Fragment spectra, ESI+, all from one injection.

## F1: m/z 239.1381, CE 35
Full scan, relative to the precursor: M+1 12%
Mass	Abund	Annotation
56.050	59	C3H6N+
165.139	175	C10H17N2+
166.123	45	C10H16NO+
193.133	999	C11H17N2O+
194.118	41	C11H16NO2+
212.128	174	C11H18NO3+
221.128	49	C12H17N2O2+
239.138	221	precursor
Annotation: Ion formula C12H19N2O3+; adduct and structure open. Class: Carboxylic acids and derivatives. Estimated probability 0.98. It comes off at 14.3 min.
Candidates for C12H18N2O3 [M+H]+, with the chance of each: O=C(O)C1C2CNCC(C2)C2CCCC(=O)N21: 0.04; 2-amino-6-(2-formyl-5-methylpyrrol-1-yl)hexanoic acid, Cc1ccc(C=O)n1CCCCC(N)C(=O)O (in silico): 0.04; O=C(O)C1CC2(CN1)CC1(CCCC1)NC2=O: 0.03; something else: 0.89

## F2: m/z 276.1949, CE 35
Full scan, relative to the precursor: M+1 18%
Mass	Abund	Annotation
57.070	88	C4H9+
177.128	98	C12H17O+
217.159	60	C15H21O+
233.190	191	C16H25O+
234.185	999	C15H24NO+
Annotation: Ion formula C17H26NO2+; adduct and structure open. Estimated probability 0.99. It comes off at 14.4 min.

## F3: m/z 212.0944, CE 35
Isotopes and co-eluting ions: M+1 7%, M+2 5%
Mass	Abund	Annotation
58.066	10	C3H8N+
72.081	41	C4H10N+
88.076	6	C4H10NO+
90.092	126	C4H12NO+
123.011	74	C3H7O3S+
164.037	5	C5H10NO3S+
168.069	42	C5H14NO3S+
212.095	999	precursor
Annotation: Ion formula C7H18NO4S+; adduct and structure open. Class: Organic sulfonic acids and derivatives. Estimated probability 1.00. It comes off at 14.5 min.

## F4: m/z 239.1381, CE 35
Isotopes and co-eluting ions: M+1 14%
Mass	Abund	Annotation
148.112	63	C10H14N+
156.808	50
164.107	44	C10H14NO+
165.138	191	C10H17N2+
166.123	73	C10H16NO+
176.108	59	C11H14NO+
193.133	999	C11H17N2O+
212.128	129	C11H18NO3+
221.129	48	C12H17N2O2+
239.138	227	precursor
Annotation: Ion formula C12H19N2O3+; adduct and structure open. Class: Carboxylic acids and derivatives. Estimated probability 0.98. It comes off at 13.8 min.
Candidates for C12H18N2O3 [M+H]+, with the chance of each: O=C(O)C1C2CNCC(C2)C2CCCC(=O)N21: 0.04; 2-amino-6-(2-formyl-5-methylpyrrol-1-yl)hexanoic acid, Cc1ccc(C=O)n1CCCCC(N)C(=O)O (in silico): 0.04; O=C(O)C1CC2(CN1)CC1(CCCC1)NC2=O: 0.03; something else: 0.89

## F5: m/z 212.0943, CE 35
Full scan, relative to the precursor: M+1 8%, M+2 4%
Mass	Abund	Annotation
58.066	14	C3H8N+
59.050	7	C3H7O+
72.081	44	C4H10N+
88.076	6	C4H10NO+
90.092	138	C4H12NO+
123.011	81	C3H7O3S+
164.037	8	C5H10NO3S+
168.069	48	C5H14NO3S+
212.095	999	precursor
Annotation: Ion formula C7H18NO4S+; adduct and structure open. Class: Organic sulfonic acids and derivatives. Estimated probability 1.00. It comes off at 13.7 min.

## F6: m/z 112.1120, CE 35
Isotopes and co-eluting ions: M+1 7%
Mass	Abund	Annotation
67.055	66	C5H7+
95.061	139
95.086	602	C7H11+
112.112	999	precursor
Annotation: Ion formula C7H14N+; adduct and structure open. Estimated probability 1.00. It comes off at 14.0 min.

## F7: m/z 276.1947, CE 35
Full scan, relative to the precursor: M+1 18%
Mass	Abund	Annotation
57.070	72	C4H9+
177.127	59	C12H17O+
233.189	170	C16H25O+
234.185	999	C15H24NO+
Annotation: Ion formula C17H26NO2+; adduct and structure open. Estimated probability 0.93. It comes off at 14.0 min.
Candidates for C17H25NO2 [M+H]+, with the chance of each: CC(C)(C)c1cc(C2CC(=O)N2)cc(C(C)(C)C)c1O (in silico): 0.10; 3-(3,5-ditert-butyl-2-hydroxyphenyl)prop-2-enamide, CC(C)(C)c1cc(C=CC(N)=O)c(O)c(C(C)(C)C)c1: 0.03; something else: 0.87

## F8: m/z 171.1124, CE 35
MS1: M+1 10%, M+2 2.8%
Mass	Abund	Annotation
72.045	123	C3H6NO+
83.086	43	C6H11+
89.071	227	C3H9N2O+
108.081	32	C7H10N+
125.107	603	C7H13N2+
126.091	30	C7H12NO+
154.086	35	C8H12NO2+
171.112	999	precursor
Annotation: Ion formula C8H15N2O2+; adduct and structure open. Estimated probability 0.99. It comes off at 13.7 min.

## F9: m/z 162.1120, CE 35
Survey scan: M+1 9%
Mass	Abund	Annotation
60.081	122	C3H10N+
85.029	66	C4H5O2+
103.039	222	C4H7O3+
138.085	63
162.112	999	precursor
Annotation: Ion formula C7H16NO3+; adduct and structure open. Estimated probability 1.00. It comes off at 14.0 min.

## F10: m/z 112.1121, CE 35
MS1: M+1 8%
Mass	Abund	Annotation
67.055	65	C5H7+
95.061	114
95.086	605	C7H11+
112.112	999	precursor
Annotation: Ion formula C7H14N+; adduct and structure open. Estimated probability 1.00. It comes off at 14.4 min.

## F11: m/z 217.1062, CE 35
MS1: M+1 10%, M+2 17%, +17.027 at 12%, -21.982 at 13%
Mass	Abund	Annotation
83.050	240	C5H7O+
89.891	141
101.060	256	C5H9O2+
111.044	580	C6H7O2+
129.055	249	C6H9O3+
148.880	143
155.070	999	C8H11O3+
173.081	791	C8H13O4+
217.107	419	precursor
Annotation: Likely formula C10H16O5 ([M+H]+, ion C10H17O5+). Estimated probability 0.80. It comes off at 13.8 min.
Candidates, with the chance of each: Lactone G (AA-DEG), O=C1CCCCC(=O)OCCOCCO1 as [M+H]+: 0.30; bis(2-hydroxyethyl) hexanedioate, O=C(CCCCC(=O)OCCO)OCCO as [M+H-H2O]+: 0.17; something else: 0.53

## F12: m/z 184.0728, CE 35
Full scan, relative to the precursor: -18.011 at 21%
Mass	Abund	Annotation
78.949	309
86.097	603	C5H12N+
125.000	600	C2H6O4P+
177.041	388
184.074	999	precursor
Annotation: Ion formula C5H15NO4P+; adduct and structure open. Class: Organic phosphoric acids and derivatives. Estimated probability 0.92. It comes off at 14.5 min.

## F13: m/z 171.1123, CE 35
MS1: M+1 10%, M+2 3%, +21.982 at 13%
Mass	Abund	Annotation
72.045	119	C3H6NO+
83.086	33	C6H11+
89.071	167	C3H9N2O+
114.091	29	C6H12NO+
125.107	555	C7H13N2+
126.091	26	C7H12NO+
142.086	24	C7H12NO2+
154.086	39	C8H12NO2+
171.113	999	precursor
Annotation: Ion formula C8H15N2O2+; adduct and structure open. Estimated probability 0.99. It comes off at 14.1 min.

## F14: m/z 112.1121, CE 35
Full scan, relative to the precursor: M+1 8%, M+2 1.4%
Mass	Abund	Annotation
67.055	67	C5H7+
70.066	63	C4H8N+
95.061	163
95.086	614	C7H11+
112.112	999	precursor
Annotation: Ion formula C7H14N+; adduct and structure open. Estimated probability 1.00. It comes off at 13.6 min.
Candidates for C7H13N [M+H]+, with the chance of each: 2,4-dimethylpenta-1,3-dien-1-amine, CC(C)=CC(C)=CN: 0.04; 2,2-dimethylcyclopentan-1-imine, CC1(C)CCCC1=N: 0.04; 2,2,5-trimethyl-3,4-dihydropyrrole, CC1=NC(C)(C)CC1: 0.04; something else: 0.88

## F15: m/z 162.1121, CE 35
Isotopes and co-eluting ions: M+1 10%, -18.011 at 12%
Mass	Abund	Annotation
60.081	141	C3H10N+
102.092	52	C5H12NO+
103.039	233	C4H7O3+
162.112	999	precursor
Annotation: Ion formula C7H16NO3+; adduct and structure open. Estimated probability 1.00. It comes off at 13.6 min.

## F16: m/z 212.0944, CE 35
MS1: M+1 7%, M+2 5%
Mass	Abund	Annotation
58.066	11	C3H8N+
72.081	42	C4H10N+
88.076	5	C4H10NO+
90.092	119	C4H12NO+
123.011	77	C3H7O3S+
141.022	7	C3H9O4S+
164.037	8	C5H10NO3S+
168.069	45	C5H14NO3S+
212.095	999	precursor
Annotation: Ion formula C7H18NO4S+; adduct and structure open. Class: Organic sulfonic acids and derivatives. Estimated probability 1.00. It comes off at 14.1 min.

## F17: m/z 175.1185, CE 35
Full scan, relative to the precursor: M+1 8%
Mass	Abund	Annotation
60.056	505
70.066	999	C4H8N+
72.081	73	C4H10N+
112.087	73	C5H10N3+
116.071	697	C5H10NO2+
130.097	286	C5H12N3O+
158.092	215	C6H12N3O2+
175.119	805	precursor
Annotation: [M+H]+, C6H14N4O2, NC(N)=NCCCC(N)C(=O)O, Arginine [level 2] No standard was run, so an isomer is possible. (Carboxylic acids and derivatives). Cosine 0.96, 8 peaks. It comes off at 14.6 min.

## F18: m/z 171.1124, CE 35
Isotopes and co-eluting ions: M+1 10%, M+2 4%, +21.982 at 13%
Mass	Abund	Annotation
72.045	123	C3H6NO+
83.086	47	C6H11+
89.071	167	C3H9N2O+
125.107	551	C7H13N2+
126.091	42	C7H12NO+
142.086	32	C7H12NO2+
154.086	37	C8H12NO2+
171.113	999	precursor
Annotation: Ion formula C8H15N2O2+; adduct and structure open. Estimated probability 0.99. It comes off at 14.5 min.

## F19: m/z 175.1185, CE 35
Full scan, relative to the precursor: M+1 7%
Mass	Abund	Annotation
60.056	541
70.066	999	C4H8N+
72.081	59	C4H10N+
112.087	97	C5H10N3+
116.071	704	C5H10NO2+
130.097	307	C5H12N3O+
158.092	233	C6H12N3O2+
175.119	700	precursor
Annotation: Putatively Arginine (C6H14N4O2, [M+H]+): NC(N)=NCCCC(N)C(=O)O. Class: Carboxylic acids and derivatives. It comes off at 14.2 min.

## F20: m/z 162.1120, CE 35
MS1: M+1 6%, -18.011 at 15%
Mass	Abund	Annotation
60.081	126	C3H10N+
102.091	123	C5H12NO+
103.039	225	C4H7O3+
104.959	46
151.062	53
162.112	999	precursor
Annotation: Ion formula C7H16NO3+; adduct and structure open. Estimated probability 1.00. It comes off at 14.4 min.

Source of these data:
Species: Mus musculus
Instrument: Thermo Q Exactive Orbitrap
Study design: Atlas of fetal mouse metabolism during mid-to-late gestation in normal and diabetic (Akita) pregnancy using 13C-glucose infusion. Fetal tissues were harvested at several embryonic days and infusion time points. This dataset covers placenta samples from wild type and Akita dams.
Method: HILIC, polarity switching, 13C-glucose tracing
Material: placenta
Genotype: wild type
This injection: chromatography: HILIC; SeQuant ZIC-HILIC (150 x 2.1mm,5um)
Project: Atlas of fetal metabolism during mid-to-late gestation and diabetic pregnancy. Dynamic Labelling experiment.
